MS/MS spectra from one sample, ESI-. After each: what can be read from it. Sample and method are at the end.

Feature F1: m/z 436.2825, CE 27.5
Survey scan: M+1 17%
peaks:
  78.959: 15  # O3P-
  85.119: 3
  91.974: 9
  140.013: 21
  196.039: 38  # C5H11NO5P-
  239.239: 13  # C16H31O-
  375.232: 6  # C19H36O5P- loss of C2H7NO
  436.284: 100  # C21H43NO6P- precursor
Result: Ion formula C21H43NO6P-; adduct and structure open. (p = 1.00). RT 223 s.

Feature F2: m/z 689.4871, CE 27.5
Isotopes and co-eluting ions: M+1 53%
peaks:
  78.960: 16  # O3P-
  91.973: 13
  91.978: 16
  120.880: 7
  136.842: 7
  143.831: 7
  168.044: 61  # C4H11NO4P-
  185.893: 7
  397.306: 8
  629.468: 100  # C34H66N2O6P- loss of C2H4O2
  656.938: 7
Result: sphingomyelin; SM 30:2;O2; C35H69N2O6P; [M+HCOO]-. Sum composition; the individual chains are not resolved. RT 300 s.

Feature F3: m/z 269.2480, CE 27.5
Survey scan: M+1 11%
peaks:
  57.052: 1
  58.006: 1
  71.014: 2  # C3H3O2-
  73.030: 6  # C3H5O2-
  74.049: 1
  78.908: 1
  89.025: 3
  91.975: 2
  239.239: 5  # C16H31O- loss of CH2O
  267.234: 5
  269.249: 100  # C17H33O2- precursor
Result: C17H33O2-; most likely C17H34O2 as [M-H]-. No structure assigned. (p = 0.95). RT 226 s.
Possible structures for C17H34O2 [M-H]- (probability): 1-hydroxyheptadecan-2-one, CCCCCCCCCCCCCCCC(=O)CO: 0.18; none of these: 0.82

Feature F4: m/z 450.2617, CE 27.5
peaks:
  196.039: 9  # C5H11NO5P-
  253.218: 100  # C16H29O2-
  450.262: 6  # C21H41NO7P- precursor
Result: LPE 16:1, C21H42NO7P, [M-H]-; lysophosphatidylethanolamine by its class-specific fragments. The chain is known only by its carbons and double bonds. RT 151 s.

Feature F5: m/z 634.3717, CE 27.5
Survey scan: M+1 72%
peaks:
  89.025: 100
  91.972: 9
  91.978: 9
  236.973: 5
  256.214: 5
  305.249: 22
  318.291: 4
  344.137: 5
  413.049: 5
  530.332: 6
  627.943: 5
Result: Unknown. RT 177 s.

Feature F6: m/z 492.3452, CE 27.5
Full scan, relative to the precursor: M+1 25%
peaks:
  71.081: 2
  78.959: 11  # O3P-
  91.973: 3
  123.014: 1
  168.044: 13  # C4H11NO4P-
  180.794: 1
  295.263: 3  # C19H35O2-
  403.264: 10  # C21H40O5P- loss of C4H11NO
  421.272: 3  # C21H42O6P- loss of C4H9N
  492.346: 100  # C25H51NO6P- precursor
Result: C25H51NO6P-; most likely C25H52NO6P as [M-H]-. No structure assigned. (p = 0.98). RT 225 s.
Possible structures for C25H52NO6P [M-H]- (probability): CCCCCCCCC=CCCCCCCCCOCC(O)COP(=O)(O)OCCN(C)C: 0.44; none of these: 0.56

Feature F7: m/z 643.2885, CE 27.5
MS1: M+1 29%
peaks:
  61.899: 27
  65.051: 32
  91.975: 65
  152.997: 91  # C3H6O5P-
  241.013: 66
  327.234: 100
  441.293: 37
  643.295: 77  # C31H48O12P- precursor
Result: lysophosphatidylinositol; LPI 22:6; C31H49O12P; [M-H]-. The chain is known only by its carbons and double bonds. RT 135 s.

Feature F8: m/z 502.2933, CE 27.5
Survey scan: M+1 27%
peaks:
  196.039: 15  # C5H11NO5P-
  305.249: 100  # C20H33O2-
  502.295: 5  # C25H45NO7P- precursor
Result: Fragments are those of a lysophosphatidylethanolamine. Mass fits LPE 20:3, C25H46NO7P, as [M-H]-. The chain is known only by its carbons and double bonds. RT 181 s.

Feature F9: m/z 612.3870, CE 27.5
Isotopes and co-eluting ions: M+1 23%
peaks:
  89.025: 100  # C3H5O3-
  283.264: 17  # C18H35O2-
  508.341: 7  # C25H51NO7P-
Result: Ion formula C29H59NO10P-; adduct and structure open. Another ion of the same compound would help confirm this. (p = 0.94). RT 239 s.

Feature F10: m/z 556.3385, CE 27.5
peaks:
  91.973: 6
  91.978: 12
  151.899: 6
  224.070: 23  # C7H15NO5P-
  281.249: 100  # C18H33O2-
  331.264: 69  # C22H35O2-
  505.448: 6
  506.327: 28  # C25H49NO7P- loss of C4H2
Result: Ion formula C29H51NO7P-; adduct and structure open. (p = 0.96). RT 197 s.

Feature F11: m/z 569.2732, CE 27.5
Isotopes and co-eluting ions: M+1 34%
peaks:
  57.960: 14
  91.975: 33
  152.997: 63  # C3H6O5P-
  241.013: 52
  253.218: 100  # C16H29O2-
  315.048: 29  # C9H16O10P-
  569.275: 97  # C25H46O12P- precursor
Result: [M-H]- of LPI 16:1, C25H47O12P (rule-based lipid annotation). RT 134 s.

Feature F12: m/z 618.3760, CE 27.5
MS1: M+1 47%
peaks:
  74.079: 4
  91.976: 13
  168.046: 4
  175.854: 4
  224.070: 12
  333.280: 100  # C22H37O2-
  436.037: 5
  469.934: 5
  538.976: 6
  558.355: 16  # C29H53NO7P- loss of C2H4O2
Result: LPC 22:3, C30H56NO7P, [M+HCOO]-; lysophosphatidylcholine by its class-specific fragments. The chain is known only by its carbons and double bonds. RT 233 s.

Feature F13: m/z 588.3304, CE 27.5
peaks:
  63.947: 12
  91.973: 28
  91.978: 27
  164.069: 13  # C7H11NNaO2-
  303.232: 100
Result: Ion formula C27H52NNaO9P-; adduct and structure open. Another ion of the same compound would help confirm this. (p = 0.96). RT 186 s.

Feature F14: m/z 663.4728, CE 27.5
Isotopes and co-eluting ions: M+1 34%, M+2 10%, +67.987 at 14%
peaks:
  67.053: 4
  78.959: 12  # O3P-
  91.974: 4
  168.044: 43  # C4H11NO4P-
  603.451: 100  # C32H64N2O6P- loss of C2H4O2
Result: SM 28:1;O2, C33H67N2O6P, [M+HCOO]-; sphingomyelin by its class-specific fragments. Sum composition; the individual chains are not resolved. RT 291 s.

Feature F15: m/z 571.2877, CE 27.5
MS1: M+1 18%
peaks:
  77.921: 4
  88.925: 4
  91.974: 12
  98.867: 4
  100.139: 4
  147.159: 6
  152.997: 55  # C3H6O5P-
  241.013: 36
  255.234: 79  # C16H31O2-
  315.049: 36  # C9H16O10P-
  391.225: 13  # C19H36O6P-
  479.205: 5
  571.289: 100  # C25H48O12P- precursor
Result: LPI 16:0, C25H49O12P, [M-H]-; lysophosphatidylinositol by its class-specific fragments. Branching and the place of the chain on the backbone are not determined. RT 173 s.

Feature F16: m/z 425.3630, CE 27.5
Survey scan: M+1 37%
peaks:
  59.014: 2  # C2H3O2-
  91.973: 3
  91.978: 4
  189.221: 2
  304.722: 2
  363.363: 13  # C25H47O- loss of CH2O3
  407.353: 39  # C26H47O3- loss of H2O
  425.364: 100  # C26H49O4- precursor
Result: Ion formula C26H49O4-; adduct and structure open. (p = 0.99). RT 300 s.

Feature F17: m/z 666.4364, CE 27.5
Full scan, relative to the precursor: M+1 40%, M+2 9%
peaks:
  91.974: 4
  171.140: 4  # C10H19O2-
  199.171: 100  # C12H23O2-
  606.416: 5  # C31H61NO8P- loss of C2H4O2
Result: phosphatidylcholine; PC 12:0_12:0; C32H64NO8P; [M+HCOO]-. Branching and the place of the chain on the backbone are not determined. RT 297 s.

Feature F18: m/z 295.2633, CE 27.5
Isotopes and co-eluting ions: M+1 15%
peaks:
  58.006: 6
  71.014: 2  # C3H3O2-
  73.030: 15  # C3H5O2-
  88.049: 1
  91.974: 4
  91.980: 1
  227.203: 5  # C14H27O2- loss of C5H8
  265.254: 24  # C18H33O- loss of CH2O
  277.254: 4  # C19H33O- loss of H2O
  293.249: 5
  295.264: 100  # C19H35O2- precursor
Result: Ion formula C19H35O2-; adduct and structure open. (p = 1.00). RT 233 s.

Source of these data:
Sample origin: Mus musculus
Acquired on: Thermo Q Exactive Orbitrap
Material: blood plasma
Medium: linoleic acid-enriched diet
Treatment: dimethyl fumarate
Sample metadata: sample source: Plasma; diet: LA
Title: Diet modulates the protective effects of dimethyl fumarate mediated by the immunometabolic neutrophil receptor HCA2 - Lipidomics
